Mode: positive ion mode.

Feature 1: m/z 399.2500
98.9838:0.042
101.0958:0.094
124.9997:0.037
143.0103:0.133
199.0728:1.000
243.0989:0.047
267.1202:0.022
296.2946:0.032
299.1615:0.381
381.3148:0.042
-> Putatively Tri(butoxyethyl)phosphate (C18H39O7P, [M+H]+): CCCCOCCOP(=O)(OCCOCCCC)OCCOCCCC. Eluted at 416 s.
Annotated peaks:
98.9838 H4O4P+
101.0958 C6H13O+
124.9997 C2H6O4P+
143.0103 C2H8O5P+
199.0728 C6H16O5P+
243.0989 C8H20O6P+ loss of C10H20O
299.1615 C12H28O6P+ loss of C6H12O

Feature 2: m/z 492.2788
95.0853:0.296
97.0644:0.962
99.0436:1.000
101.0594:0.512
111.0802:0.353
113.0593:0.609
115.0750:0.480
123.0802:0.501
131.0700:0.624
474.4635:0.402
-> Composition C23H42NO10+; not identified further. Estimated probability 0.95. Eluted at 419 s.
Annotated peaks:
95.0853 C7H11+
97.0644 C6H9O+
99.0436 C5H7O2+
101.0594 C5H9O2+
111.0802 C7H11O+
113.0593 C6H9O2+
115.0750 C6H11O2+
123.0802 C8H11O+
131.0700 C6H11O3+

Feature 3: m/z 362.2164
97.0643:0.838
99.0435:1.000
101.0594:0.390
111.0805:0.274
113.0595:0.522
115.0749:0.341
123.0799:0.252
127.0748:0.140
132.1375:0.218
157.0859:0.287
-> Composition C17H32NO7+; not identified further. Estimated probability 0.97. Eluted at 422 s.
Annotated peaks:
97.0643 C6H9O+
99.0435 C5H7O2+
101.0594 C5H9O2+
111.0805 C7H11O+
113.0595 C6H9O2+
115.0749 C6H11O2+
123.0799 C8H11O+
127.0748 C7H11O2+
157.0859 C8H13O3+

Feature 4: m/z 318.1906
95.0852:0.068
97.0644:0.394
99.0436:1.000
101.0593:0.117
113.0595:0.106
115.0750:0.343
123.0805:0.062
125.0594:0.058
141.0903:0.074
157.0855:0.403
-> C15H28NO6+; most likely C15H24O6 as [M+NH4]+. No structure assigned. Estimated probability 0.93. Eluted at 424 s.
Annotated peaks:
95.0852 C7H11+
97.0644 C6H9O+
99.0436 C5H7O2+
101.0593 C5H9O2+
113.0595 C6H9O2+
115.0750 C6H11O2+
123.0805 C8H11O+ loss of C7H17NO5
125.0594 C7H9O2+ loss of C8H19NO4
141.0903 C8H13O2+ loss of C7H15NO4
157.0855 C8H13O3+ loss of C7H15NO3

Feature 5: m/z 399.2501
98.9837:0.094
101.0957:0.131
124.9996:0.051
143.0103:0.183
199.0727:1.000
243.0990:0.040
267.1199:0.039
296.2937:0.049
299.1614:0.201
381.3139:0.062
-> Formula C18H39O7P, ion [M+H]+. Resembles Tri(butoxyethyl)phosphate (CCCCOCCOP(=O)(OCCOCCCC)OCCOCCCC) but not peak for peak; possibly an isomer. Eluted at 425 s.
Annotated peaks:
98.9837 H4O4P+
101.0957 C6H13O+
124.9996 C2H6O4P+
143.0103 C2H8O5P+
199.0727 C6H16O5P+
243.0990 C8H20O6P+ loss of C10H20O
299.1614 C12H28O6P+ loss of C6H12O

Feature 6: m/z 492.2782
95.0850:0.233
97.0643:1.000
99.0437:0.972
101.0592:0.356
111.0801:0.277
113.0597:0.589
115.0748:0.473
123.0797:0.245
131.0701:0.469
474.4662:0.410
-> Composition C23H42NO10+; not identified further. Estimated probability 0.95. Eluted at 427 s.
Annotated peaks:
95.0850 C7H11+
97.0643 C6H9O+
99.0437 C5H7O2+
101.0592 C5H9O2+
111.0801 C7H11O+
113.0597 C6H9O2+
115.0748 C6H11O2+
123.0797 C8H11O+
131.0701 C6H11O3+

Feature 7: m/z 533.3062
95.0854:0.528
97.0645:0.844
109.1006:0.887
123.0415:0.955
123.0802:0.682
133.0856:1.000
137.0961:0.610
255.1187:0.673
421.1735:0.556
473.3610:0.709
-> Composition C25H45N2O10+; not identified further. This ion alone may not settle the call. Estimated probability 0.92. Eluted at 428 s.
Annotated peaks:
95.0854 C7H11+
97.0645 C6H9O+
109.1006 C8H13+
123.0802 C8H11O+
133.0856 C6H13O3+
137.0961 C9H13O+
255.1187 C8H19N2O7+

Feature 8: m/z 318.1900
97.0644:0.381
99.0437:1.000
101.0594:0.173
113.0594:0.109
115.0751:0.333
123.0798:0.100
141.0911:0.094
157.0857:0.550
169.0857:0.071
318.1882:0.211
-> Composition C15H28NO6+; not identified further. Estimated probability 0.99. Eluted at 433 s.
Annotated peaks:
97.0644 C6H9O+
99.0437 C5H7O2+
101.0594 C5H9O2+
113.0594 C6H9O2+
115.0751 C6H11O2+
123.0798 C8H11O+ loss of C7H17NO5
141.0911 C8H13O2+ loss of C7H15NO4
157.0857 C8H13O3+ loss of C7H15NO3
169.0857 C9H13O3+ loss of C6H15NO3
318.1882 precursor

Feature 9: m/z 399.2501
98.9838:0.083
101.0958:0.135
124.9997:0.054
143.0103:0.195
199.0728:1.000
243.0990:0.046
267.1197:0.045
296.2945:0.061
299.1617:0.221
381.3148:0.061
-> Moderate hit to Tri(butoxyethyl)phosphate, CCCCOCCOP(=O)(OCCOCCCC)OCCOCCCC; C18H39O7P as [M+H]+. The formula is firmer than the structure. Eluted at 436 s.
Annotated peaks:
98.9838 H4O4P+
101.0958 C6H13O+
124.9997 C2H6O4P+
143.0103 C2H8O5P+
199.0728 C6H16O5P+
243.0990 C8H20O6P+ loss of C10H20O
299.1617 C12H28O6P+ loss of C6H12O

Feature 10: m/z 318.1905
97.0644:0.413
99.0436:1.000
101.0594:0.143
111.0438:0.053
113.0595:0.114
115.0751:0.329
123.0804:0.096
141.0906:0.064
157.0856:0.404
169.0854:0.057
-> Composition C15H28NO6+; not identified further. Estimated probability 0.99. Eluted at 443 s.
Annotated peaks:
97.0644 C6H9O+
99.0436 C5H7O2+
101.0594 C5H9O2+
111.0438 C6H7O2+
113.0595 C6H9O2+
115.0751 C6H11O2+
123.0804 C8H11O+ loss of C7H17NO5
141.0906 C8H13O2+ loss of C7H15NO4
157.0856 C8H13O3+ loss of C7H15NO3
169.0854 C9H13O3+ loss of C6H15NO3

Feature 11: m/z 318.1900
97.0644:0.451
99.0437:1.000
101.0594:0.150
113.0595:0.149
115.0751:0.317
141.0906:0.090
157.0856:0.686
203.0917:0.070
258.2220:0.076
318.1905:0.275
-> C15H28NO6+; most likely C15H24O6 as [M+NH4]+. No structure assigned. Estimated probability 0.93. Eluted at 452 s.
Annotated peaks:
97.0644 C6H9O+
99.0437 C5H7O2+
101.0594 C5H9O2+
113.0595 C6H9O2+
115.0751 C6H11O2+
141.0906 C8H13O2+ loss of C7H15NO4
157.0856 C8H13O3+ loss of C7H15NO3
203.0917 C9H15O5+ loss of C6H13NO
318.1905 precursor

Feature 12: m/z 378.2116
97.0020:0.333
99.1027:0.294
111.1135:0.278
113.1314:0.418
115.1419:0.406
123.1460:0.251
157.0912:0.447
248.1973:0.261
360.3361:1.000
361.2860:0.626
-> No annotation. Eluted at 460 s.

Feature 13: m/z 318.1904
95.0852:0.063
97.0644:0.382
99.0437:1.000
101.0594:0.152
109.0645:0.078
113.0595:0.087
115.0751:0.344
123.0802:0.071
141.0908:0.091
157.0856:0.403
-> Composition C15H28NO6+; not identified further. Estimated probability 0.98. Eluted at 461 s.
Annotated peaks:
95.0852 C7H11+
97.0644 C6H9O+
99.0437 C5H7O2+
101.0594 C5H9O2+
109.0645 C7H9O+
113.0595 C6H9O2+
115.0751 C6H11O2+
123.0802 C8H11O+ loss of C7H17NO5
141.0908 C8H13O2+ loss of C7H15NO4
157.0856 C8H13O3+ loss of C7H15NO3

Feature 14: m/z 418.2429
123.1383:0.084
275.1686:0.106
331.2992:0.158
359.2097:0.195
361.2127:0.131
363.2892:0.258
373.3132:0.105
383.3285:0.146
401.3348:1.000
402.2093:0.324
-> Unassigned. Eluted at 465 s.

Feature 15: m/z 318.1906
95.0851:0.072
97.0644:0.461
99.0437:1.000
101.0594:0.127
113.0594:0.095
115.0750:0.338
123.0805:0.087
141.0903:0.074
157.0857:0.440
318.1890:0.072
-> C15H28NO6+; most likely C15H24O6 as [M+NH4]+. No structure assigned. Estimated probability 0.93. Eluted at 471 s.
Annotated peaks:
95.0851 C7H11+
97.0644 C6H9O+
99.0437 C5H7O2+
101.0594 C5H9O2+
113.0594 C6H9O2+
115.0750 C6H11O2+
123.0805 C8H11O+ loss of C7H17NO5
141.0903 C8H13O2+ loss of C7H15NO4
157.0857 C8H13O3+ loss of C7H15NO3
318.1890 precursor

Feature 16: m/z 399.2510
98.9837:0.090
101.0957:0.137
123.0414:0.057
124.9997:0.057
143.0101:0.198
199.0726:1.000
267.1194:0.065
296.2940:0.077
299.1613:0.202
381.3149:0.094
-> [M+H]+ of C18H39O7P. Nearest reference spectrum Tri(butoxyethyl)phosphate, CCCCOCCOP(=O)(OCCOCCCC)OCCOCCCC; the fit is partial, so an isomer is as likely. Eluted at 476 s.
Annotated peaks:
98.9837 H4O4P+
101.0957 C6H13O+
124.9997 C2H6O4P+
143.0101 C2H8O5P+
199.0726 C6H16O5P+
299.1613 C12H28O6P+ loss of C6H12O

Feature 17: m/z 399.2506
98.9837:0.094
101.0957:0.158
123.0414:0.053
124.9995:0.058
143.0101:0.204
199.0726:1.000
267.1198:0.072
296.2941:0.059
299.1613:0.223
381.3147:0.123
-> Level 3: C18H39O7P | [M+H]+ | Tri(butoxyethyl)phosphate or isomer | CCCCOCCOP(=O)(OCCOCCCC)OCCOCCCC. Eluted at 495 s.
Annotated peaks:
98.9837 H4O4P+
101.0957 C6H13O+
124.9995 C2H6O4P+
143.0101 C2H8O5P+
199.0726 C6H16O5P+
299.1613 C12H28O6P+ loss of C6H12O

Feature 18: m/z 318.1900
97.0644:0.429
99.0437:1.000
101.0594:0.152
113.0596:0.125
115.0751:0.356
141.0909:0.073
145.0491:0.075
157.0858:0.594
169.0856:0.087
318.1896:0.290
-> Composition C15H28NO6+; not identified further. Estimated probability 0.99. Eluted at 499 s.
Annotated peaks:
97.0644 C6H9O+
99.0437 C5H7O2+
101.0594 C5H9O2+
113.0596 C6H9O2+
115.0751 C6H11O2+
141.0909 C8H13O2+ loss of C7H15NO4
145.0491 C6H9O4+ loss of C9H19NO2
157.0858 C8H13O3+ loss of C7H15NO3
169.0856 C9H13O3+ loss of C6H15NO3
318.1896 precursor

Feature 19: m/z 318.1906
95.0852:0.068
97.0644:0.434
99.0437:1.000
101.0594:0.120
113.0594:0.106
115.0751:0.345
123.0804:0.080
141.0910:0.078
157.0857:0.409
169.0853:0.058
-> Composition C15H28NO6+; not identified further. Estimated probability 0.98. Eluted at 509 s.
Annotated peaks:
95.0852 C7H11+
97.0644 C6H9O+
99.0437 C5H7O2+
101.0594 C5H9O2+
113.0594 C6H9O2+
115.0751 C6H11O2+
123.0804 C8H11O+ loss of C7H17NO5
141.0910 C8H13O2+ loss of C7H15NO4
157.0857 C8H13O3+ loss of C7H15NO3
169.0853 C9H13O3+ loss of C6H15NO3

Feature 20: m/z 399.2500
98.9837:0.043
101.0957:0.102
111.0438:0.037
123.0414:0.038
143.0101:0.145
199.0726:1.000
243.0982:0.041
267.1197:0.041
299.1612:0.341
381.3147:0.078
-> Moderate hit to Tri(butoxyethyl)phosphate, CCCCOCCOP(=O)(OCCOCCCC)OCCOCCCC; C18H39O7P as [M+H]+. The formula is firmer than the structure. Eluted at 514 s.
Annotated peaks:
98.9837 H4O4P+
101.0957 C6H13O+
143.0101 C2H8O5P+
199.0726 C6H16O5P+
243.0982 C8H20O6P+ loss of C10H20O
299.1612 C12H28O6P+ loss of C6H12O

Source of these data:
Instrument: LTQ Velos ETD
Method: LC-MS/MS lipidomics, positive mode
Run type: blank
Title: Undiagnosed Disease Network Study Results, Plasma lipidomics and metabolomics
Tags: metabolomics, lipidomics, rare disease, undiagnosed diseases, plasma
